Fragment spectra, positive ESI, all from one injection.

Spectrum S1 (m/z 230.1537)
- 220.7758; 17.49
- 212.2373; 28.44
- 145.1009; 100.00 C11H13+
- 119.0853; 68.52 C9H11+
- 86.0599; 83.57 C4H8NO+
- 83.0479; 14.99
- 71.0856; 28.00 C5H11+
- 67.0779; 13.53
- 62.0604; 16.56 C2H8NO+
- 58.0655; 16.59 C3H8N+
- 57.0704; 35.27 C4H9+
ID: Ion formula probably C15H20NO+. It comes off at 303 s.

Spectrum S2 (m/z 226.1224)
- 226.1216; 24.10 C15H16NO+ (precursor)
- 181.1005; 8.39 C14H13+
- 148.0751; 6.94 C9H10NO+
- 91.0541; 100.00 C7H7+
- 90.9764; 15.01
- 58.0288; 2.44
- 55.0341; 2.25
ID: The ion is C15H16NO+. It comes off at 304 s.

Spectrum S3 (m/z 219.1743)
- 219.1740; 100.00 C15H23O+ (precursor)
- 203.1428; 25.76 C14H19O+
- 119.9020; 5.44
- 82.9451; 10.80
ID: The ion is C15H23O+. It comes off at 281 s.

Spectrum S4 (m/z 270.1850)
- 226.9723; 7.88
- 185.1321; 70.02 C14H17+
- 159.1165; 100.00 C12H15+
- 157.1008; 26.34 C12H13+
- 131.0849; 8.84 C10H11+
- 129.0690; 9.05 C10H9+
- 112.0759; 7.64 C6H10NO+
- 100.0066; 6.62
- 98.0599; 24.26 C5H8NO+
ID: C18H24NO+; most likely C18H23NO as [M+H]+. No structure assigned. It comes off at 293 s.
Structure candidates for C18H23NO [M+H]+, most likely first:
  CC1C2Cc3ccccc3C1(C)CCN2C(=O)C1CC1 (50%)
  Cc1cccc2c1C1(C)CCN3C(=O)CCC3C1CC2 (3%)
  Cc1ccc2c(c1)C1(C)CCN3C(=O)CCC3C1CC2 (3%)
  none of these (44%)

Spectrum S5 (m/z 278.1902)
- 278.1901; 100.00 C20H24N+ (precursor)
- 275.1664; 7.07
- 233.1322; 43.77 C18H17+
- 204.0927; 6.87 C16H12+•
- 191.0854; 11.92 C15H11+
- 155.0842; 6.88
- 141.9492; 6.40
- 124.8628; 5.69
- 117.0698; 19.10 C9H9+
- 105.0697; 25.61 C8H9+
- 91.8685; 8.18
- 91.0542; 31.96 C7H7+
- 84.0808; 9.80 C5H10N+
- 80.9478; 18.47
- 70.0261; 7.42
- 58.0654; 5.16 C3H8N+
ID: The ion is C20H24N+. Class: Dibenzocycloheptenes. It comes off at 284 s.

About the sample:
MS platform: Q Exactive
Study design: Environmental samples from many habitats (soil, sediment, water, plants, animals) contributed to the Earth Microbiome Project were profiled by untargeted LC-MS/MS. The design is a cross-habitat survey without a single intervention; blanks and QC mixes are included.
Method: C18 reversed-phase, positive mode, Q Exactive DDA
Run type: blank
Study: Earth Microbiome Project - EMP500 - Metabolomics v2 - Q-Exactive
